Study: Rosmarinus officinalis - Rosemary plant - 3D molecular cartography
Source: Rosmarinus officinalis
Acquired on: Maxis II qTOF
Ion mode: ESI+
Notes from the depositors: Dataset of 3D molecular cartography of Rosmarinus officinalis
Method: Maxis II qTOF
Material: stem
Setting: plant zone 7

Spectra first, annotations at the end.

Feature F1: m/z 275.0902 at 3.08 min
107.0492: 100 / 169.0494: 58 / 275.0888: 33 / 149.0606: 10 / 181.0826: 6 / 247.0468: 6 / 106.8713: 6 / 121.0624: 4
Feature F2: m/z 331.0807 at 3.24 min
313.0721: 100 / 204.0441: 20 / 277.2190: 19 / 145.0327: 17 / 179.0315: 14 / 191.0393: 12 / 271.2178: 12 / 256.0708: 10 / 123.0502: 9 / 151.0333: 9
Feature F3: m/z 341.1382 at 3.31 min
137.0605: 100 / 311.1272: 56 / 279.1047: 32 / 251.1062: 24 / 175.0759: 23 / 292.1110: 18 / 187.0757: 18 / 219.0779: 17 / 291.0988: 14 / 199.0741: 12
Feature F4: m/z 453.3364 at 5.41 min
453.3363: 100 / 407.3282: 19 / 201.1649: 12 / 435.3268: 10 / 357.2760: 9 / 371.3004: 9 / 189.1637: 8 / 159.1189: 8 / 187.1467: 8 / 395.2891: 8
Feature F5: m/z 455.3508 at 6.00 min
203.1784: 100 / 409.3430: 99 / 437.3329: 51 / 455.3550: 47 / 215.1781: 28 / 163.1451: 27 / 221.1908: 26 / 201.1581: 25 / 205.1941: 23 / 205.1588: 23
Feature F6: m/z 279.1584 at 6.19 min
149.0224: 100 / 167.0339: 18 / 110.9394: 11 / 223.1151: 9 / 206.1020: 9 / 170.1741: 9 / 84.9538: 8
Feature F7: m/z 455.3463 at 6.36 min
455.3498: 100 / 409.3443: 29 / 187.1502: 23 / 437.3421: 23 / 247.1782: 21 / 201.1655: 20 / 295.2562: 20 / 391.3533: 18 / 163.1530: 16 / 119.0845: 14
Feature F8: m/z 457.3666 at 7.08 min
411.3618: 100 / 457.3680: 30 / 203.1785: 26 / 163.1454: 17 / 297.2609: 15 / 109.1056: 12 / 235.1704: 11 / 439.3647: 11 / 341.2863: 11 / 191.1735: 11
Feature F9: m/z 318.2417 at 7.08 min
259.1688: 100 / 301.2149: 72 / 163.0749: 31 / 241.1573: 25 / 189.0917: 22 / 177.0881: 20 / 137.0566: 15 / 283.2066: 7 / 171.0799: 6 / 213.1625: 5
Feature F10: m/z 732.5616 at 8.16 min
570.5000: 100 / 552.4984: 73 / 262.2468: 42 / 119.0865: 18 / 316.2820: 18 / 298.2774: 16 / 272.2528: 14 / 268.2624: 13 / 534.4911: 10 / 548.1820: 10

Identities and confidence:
F1 (275.0902): C15H14O5, seen as [M+H]+; assigned to phloretin, O=C(CCc1ccc(O)cc1)c1c(O)cc(O)cc1O. Class: Linear 1,3-diarylpropanoids.
Assigned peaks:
  275.0888 = C15H15O5+ precursor
  169.0494 = C8H9O4+ (*CC(=O)c1c(O)cc(O)cc1O)
  149.0606 = C9H9O2+ (*C(=O)CCc1ccc(O)cc1)
  107.0492 = C7H7O+ hydroxybenzyl
Structure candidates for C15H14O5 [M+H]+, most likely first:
  0.91 phloretin, O=C(CCc1ccc(O)cc1)c1c(O)cc(O)cc1O
  0.09 something else
F2 (331.0807): The ion is C17H15O7+.
Assigned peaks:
  313.0721 = C17H13O6+ (loss of H2O)
  256.0708 = C15H12O4+•
F3 (341.1382): The ion is C20H21O5+.
Assigned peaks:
  311.1272 = C19H19O4+ (loss of CH2O)
  292.1110 = C19H16O3+•
  291.0988 = C19H15O3+ (loss of CH6O2)
  251.1062 = C17H15O2+ (loss of C3H6O3)
  199.0741 = C13H11O2+ (loss of C7H10O3)
  187.0757 = C12H11O2+ (loss of C8H10O3)
  175.0759 = C11H11O2+ (loss of C9H10O3)
  137.0605 = C8H9O2+
F4 (453.3364): The ion is C30H45O3+.
Assigned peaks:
  453.3363 = C30H45O3+ precursor
  435.3268 = C30H43O2+ (loss of H2O)
  407.3282 = C29H43O+ (loss of CH2O2)
  357.2760 = C24H37O2+ (loss of C6H8O)
  201.1649 = C15H21+
  189.1637 = C14H21+
  187.1467 = C14H19+
F5 (455.3508): The ion is C30H47O3+. Class: Prenol lipids.
Assigned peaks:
  455.3550 = C30H47O3+ precursor
  409.3430 = C29H45O+ (loss of CH2O2)
  221.1908 = C15H25O+
  215.1781 = C16H23+
  205.1941 = C15H25+
  205.1588 = C14H21O+
  203.1784 = C15H23+
Structure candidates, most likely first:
  0.07 C=C(C)C1CCC2(C)C(CC=C3C4C(C)C(C)CCC4(C(=O)O)CCC32C)C1(C)CCC=O as [M+H]+
  0.05 Corosolic acid, CC1CCC2(C(=O)O)CCC3(C)C(=CCC4C5(C)CC(O)C(O)C(C)(C)C5CCC43C)C2C1C as [M+H-H2O]+
  0.04 Hederagenin, CC1(C)CCC2(C(=O)O)CCC3(C)C(=CCC4C5(C)CCC(O)C(C)(CO)C5CCC43C)C2C1 as [M+H-H2O]+
  0.84 something else
F6 (279.1584): Likely formula C16H22O4 ([M+H]+, ion C16H23O4+). Class: Benzene and substituted derivatives.
Assigned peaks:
  167.0339 = C8H7O4+ (loss of C8H16)
  149.0224 = C8H5O3+ (loss of C8H18O)
Structure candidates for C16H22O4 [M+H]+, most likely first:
  0.30 Diisobutyl phthalate, CC(C)COC(=O)c1ccccc1C(=O)OCC(C)C
  0.06 Octyl hydrogen phthalate, CCCCCCCCOC(=O)c1ccccc1C(=O)O
  0.64 something else
F7 (455.3463): Unassigned.
F8 (457.3666): The ion is C30H49O3+.
Assigned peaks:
  457.3680 = C30H49O3+ precursor
  411.3618 = C29H47O+ (loss of CH2O2)
  235.1704 = C15H23O2+
  203.1785 = C15H23+
Structure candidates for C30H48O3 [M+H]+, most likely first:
  0.07 Ursolic acid, CC1CCC2(C(=O)O)CCC3(C)C(=CCC4C5(C)CCC(O)C(C)(C)C5CCC43C)C2C1C
  0.06 Betulinic Acid, C=C(C)C1CCC2(C(=O)O)CCC3(C)C(CCC4C5(C)CCC(O)C(C)(C)C5CCC43C)C12
  0.04 CC1CCC2(OC=O)CCC3(C)C(=CCC4C5(C)CCC(O)C(C)(C)C5CCC43C)C2C1C
  0.03 Oleanolic acid, CC1(C)CCC2(C(=O)O)CCC3(C)C(=CCC4C5(C)CCC(O)C(C)(C)C5CCC43C)C2C1
  0.80 something else
F9 (318.2417): The ion is C20H32NO2+. Class: Prenol lipids.
Assigned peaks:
  301.2149 = C20H29O2+ (loss of NH3)
  283.2066 = C20H27O+ (loss of H2O + NH3)
  259.1688 = C17H23O2+ (loss of C3H9N)
  241.1573 = C17H21O+ (loss of C3H11NO)
  213.1625 = C16H21+ (loss of C4H11NO2)
  189.0917 = C12H13O2+ (loss of C8H19N)
  171.0799 = C12H11O+ (loss of C8H21NO)
  163.0749 = C10H11O2+ (loss of C10H21N)
F10 (732.5616): Likely formula C40H77NO10 ([M+H]+, ion C40H78NO10+). Class: Sphingolipids.
Assigned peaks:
  570.5000 = C38H66O3+•
  552.4984 = C34H66NO4+ (loss of C6H12O6)
  534.4911 = C34H64NO3+ (loss of C6H14O7)
  316.2820 = C18H38NO3+
  268.2624 = C17H34NO+
  119.0865 = C9H11+
